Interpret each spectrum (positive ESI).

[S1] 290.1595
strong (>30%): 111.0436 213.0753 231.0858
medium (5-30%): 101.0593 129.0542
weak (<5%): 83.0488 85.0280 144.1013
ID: Ion formula C13H24NO6+; adduct and structure open. Class: Fatty Acyls. Observed at 2.2 min.
Assigned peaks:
- 85.0280: C4H5O2+
- 101.0593: C5H9O2+ loss of C8H15NO4
- 111.0436: C6H7O2+ loss of C7H17NO4
- 129.0542: C6H9O3+ loss of C7H15NO3
- 213.0753: C10H13O5+ loss of C3H11NO
- 231.0858: C10H15O6+ loss of C3H9N

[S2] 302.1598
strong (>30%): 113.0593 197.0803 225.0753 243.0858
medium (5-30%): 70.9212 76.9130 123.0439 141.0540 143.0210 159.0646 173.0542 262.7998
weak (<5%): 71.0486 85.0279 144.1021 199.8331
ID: Ion formula C14H24NO6+; adduct and structure open. Class: Fatty Acyls. Observed at 2.8 min.
Assigned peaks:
- 85.0279: C4H5O2+
- 113.0593: C6H9O2+ loss of C8H15NO4
- 123.0439: C7H7O2+ loss of C7H17NO4
- 141.0540: C7H9O3+ loss of C7H15NO3
- 159.0646: C7H11O4+ loss of C7H13NO2
- 197.0803: C10H13O4+ loss of C4H11NO2
- 225.0753: C11H13O5+ loss of C3H11NO
- 243.0858: C11H15O6+ loss of C3H9N

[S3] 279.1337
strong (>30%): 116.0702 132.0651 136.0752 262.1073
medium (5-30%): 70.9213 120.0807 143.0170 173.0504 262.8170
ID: Ion formula C14H19N2O4+; adduct and structure open. Class: Carboxylic acids and derivatives. Observed at 2.8 min.
Assigned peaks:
- 116.0702: C5H10NO2+ loss of C9H9NO2
- 120.0807: C8H10N+ loss of C6H9NO4
- 132.0651: C5H10NO3+ loss of C9H9NO
- 136.0752: C8H10NO+ loss of C6H9NO3
- 262.1073: C14H16NO4+ loss of NH3

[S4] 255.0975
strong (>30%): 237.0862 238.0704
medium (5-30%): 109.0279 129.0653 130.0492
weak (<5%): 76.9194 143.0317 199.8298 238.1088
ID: Ion formula C11H15N2O5+; adduct and structure open. Class: Carboxylic acids and derivatives. Observed at 3.1 min.
Assigned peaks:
- 109.0279: C6H5O2+ loss of C5H10N2O3
- 129.0653: C5H9N2O2+ loss of C6H6O3
- 130.0492: C5H8NO3+ loss of C6H7NO2
- 237.0862: C11H13N2O4+ loss of H2O
- 238.0704: C11H12NO5+ loss of NH3

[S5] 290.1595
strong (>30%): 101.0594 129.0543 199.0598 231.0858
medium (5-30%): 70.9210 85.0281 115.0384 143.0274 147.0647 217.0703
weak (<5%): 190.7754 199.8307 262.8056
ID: Ion formula C13H24NO6+; adduct and structure open. Class: Fatty Acyls. Observed at 3.3 min.
Assigned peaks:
- 85.0281: C4H5O2+
- 101.0594: C5H9O2+ loss of C8H15NO4
- 115.0384: C5H7O3+ loss of C8H17NO3
- 129.0543: C6H9O3+ loss of C7H15NO3
- 147.0647: C6H11O4+ loss of C7H13NO2
- 217.0703: C9H13O6+ loss of C4H11N
- 231.0858: C10H15O6+ loss of C3H9N

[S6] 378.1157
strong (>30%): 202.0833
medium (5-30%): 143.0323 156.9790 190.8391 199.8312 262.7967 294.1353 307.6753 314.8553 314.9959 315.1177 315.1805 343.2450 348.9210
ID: Unknown. Observed at 3.5 min.

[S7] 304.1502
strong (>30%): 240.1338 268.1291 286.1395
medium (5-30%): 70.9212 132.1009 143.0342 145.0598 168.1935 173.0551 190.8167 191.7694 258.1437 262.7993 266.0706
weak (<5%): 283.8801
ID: Likely formula C12H21N3O6 ([M+H]+, ion C12H22N3O6+). Observed at 3.8 min.
Assigned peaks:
- 132.1009: C6H14NO2+ loss of C6H8N2O4
- 145.0598: C5H9N2O3+ loss of C7H13NO3
- 173.0551: C6H9N2O4+ loss of C6H13NO2
- 240.1338: C11H18N3O3+ loss of CH2O2 + H2O
- 258.1437: C11H20N3O4+ loss of CH2O2
- 268.1291: C12H18N3O4+ loss of 2 H2O
- 286.1395: C12H20N3O5+ loss of H2O

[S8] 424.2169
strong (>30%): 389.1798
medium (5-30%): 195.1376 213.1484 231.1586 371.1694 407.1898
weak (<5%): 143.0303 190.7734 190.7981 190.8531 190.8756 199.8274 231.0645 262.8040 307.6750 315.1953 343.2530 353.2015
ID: Likely formula C18H30O10 ([M+NH4]+, ion C18H34NO10+). Observed at 6.4 min.
Assigned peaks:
- 195.1376: C12H19O2+
- 213.1484: C12H21O3+
- 231.1586: C12H23O4+ loss of C6H11NO6
- 371.1694: C18H27O8+ loss of 2 H2O + NH3
- 389.1798: C18H29O9+ loss of H2O + NH3
- 407.1898: C18H31O10+ loss of NH3

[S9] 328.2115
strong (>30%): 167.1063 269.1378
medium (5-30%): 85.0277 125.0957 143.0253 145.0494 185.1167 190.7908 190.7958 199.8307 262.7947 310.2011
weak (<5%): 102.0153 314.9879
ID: Ion formula C17H30NO5+; adduct and structure open. Class: Fatty Acyls. Observed at 6.7 min.
Assigned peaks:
- 85.0277: C4H5O2+
- 125.0957: C8H13O+
- 145.0494: C6H9O4+ loss of C11H21NO
- 167.1063: C10H15O2+ loss of C7H15NO3
- 185.1167: C10H17O3+ loss of C7H13NO2
- 269.1378: C14H21O5+ loss of C3H9N
- 310.2011: C17H28NO4+ loss of H2O

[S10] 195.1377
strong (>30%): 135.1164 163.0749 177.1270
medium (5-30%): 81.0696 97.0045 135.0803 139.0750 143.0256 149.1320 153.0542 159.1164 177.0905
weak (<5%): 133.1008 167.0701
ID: Ion formula C12H19O2+; adduct and structure open. Observed at 6.8 min.
Assigned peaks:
- 81.0696: C6H9+ loss of C6H10O2
- 133.1008: C10H13+ loss of C2H6O2
- 135.0803: C9H11O+ loss of C3H8O
- 135.1164: C10H15+ loss of C2H4O2
- 139.0750: C8H11O2+ loss of C4H8
- 149.1320: C11H17+ loss of CH2O2
- 159.1164: C12H15+ loss of 2 H2O
- 177.1270: C12H17O+ loss of H2O

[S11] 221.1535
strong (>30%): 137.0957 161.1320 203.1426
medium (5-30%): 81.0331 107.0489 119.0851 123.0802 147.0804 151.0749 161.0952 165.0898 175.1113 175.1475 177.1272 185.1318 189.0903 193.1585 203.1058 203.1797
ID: Ion formula C14H21O2+; adduct and structure open. Observed at 7.1 min.
Assigned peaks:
- 81.0331: C5H5O+ loss of C9H16O
- 107.0489: C7H7O+ loss of C7H14O
- 119.0851: C9H11+ loss of C5H10O2
- 123.0802: C8H11O+ loss of C6H10O
- 137.0957: C9H13O+ loss of C5H8O
- 147.0804: C10H11O+ loss of C4H10O
- 151.0749: C9H11O2+ loss of C5H10
- 161.0952: C11H13O+ loss of C3H8O
- 161.1320: C12H17+ loss of C2H4O2
- 165.0898: C10H13O2+ loss of C4H8
- 175.1113: C12H15O+ loss of C2H6O
- 175.1475: C13H19+ loss of CH2O2
- 177.1272: C12H17O+ loss of C2H4O
- 185.1318: C14H17+ loss of 2 H2O
- 193.1585: C13H21O+ loss of CO
- 203.1426: C14H19O+ loss of H2O

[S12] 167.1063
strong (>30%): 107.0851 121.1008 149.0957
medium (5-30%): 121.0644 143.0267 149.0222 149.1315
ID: Likely formula C10H14O2 ([M+H]+, ion C10H15O2+). Class: Lactones. Observed at 7.1 min.
Assigned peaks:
- 107.0851: C8H11+ loss of C2H4O2
- 121.0644: C8H9O+ loss of C2H6O
- 121.1008: C9H13+ loss of CH2O2
- 149.0957: C10H13O+ loss of H2O

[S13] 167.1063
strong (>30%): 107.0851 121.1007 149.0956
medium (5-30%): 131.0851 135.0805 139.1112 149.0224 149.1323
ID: Likely formula C10H14O2 ([M+H]+, ion C10H15O2+). Class: Lactones. Observed at 7.2 min.
Assigned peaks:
- 107.0851: C8H11+ loss of C2H4O2
- 121.1007: C9H13+ loss of CH2O2
- 131.0851: C10H11+ loss of 2 H2O
- 135.0805: C9H11O+ loss of CH4O
- 139.1112: C9H15O+ loss of CO
- 149.0956: C10H13O+ loss of H2O

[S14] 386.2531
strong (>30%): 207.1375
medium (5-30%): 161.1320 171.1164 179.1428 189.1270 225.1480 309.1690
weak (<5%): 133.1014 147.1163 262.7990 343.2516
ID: Ion formula C20H36NO6+; adduct and structure open. Observed at 7.3 min.
Assigned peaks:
- 161.1320: C12H17+
- 171.1164: C13H15+
- 179.1428: C12H19O+
- 189.1270: C13H17O+ loss of C7H19NO5
- 207.1375: C13H19O2+ loss of C7H17NO4
- 225.1480: C13H21O3+ loss of C7H15NO3
- 309.1690: C17H25O5+ loss of C3H11NO

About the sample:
Species: Homo sapiens
Acquired on: LTQ Orbitrap
Material: urine
Treatment: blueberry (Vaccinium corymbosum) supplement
Method: positive ionization, DDA, LTQ Orbitrap
Time: 24 h
Data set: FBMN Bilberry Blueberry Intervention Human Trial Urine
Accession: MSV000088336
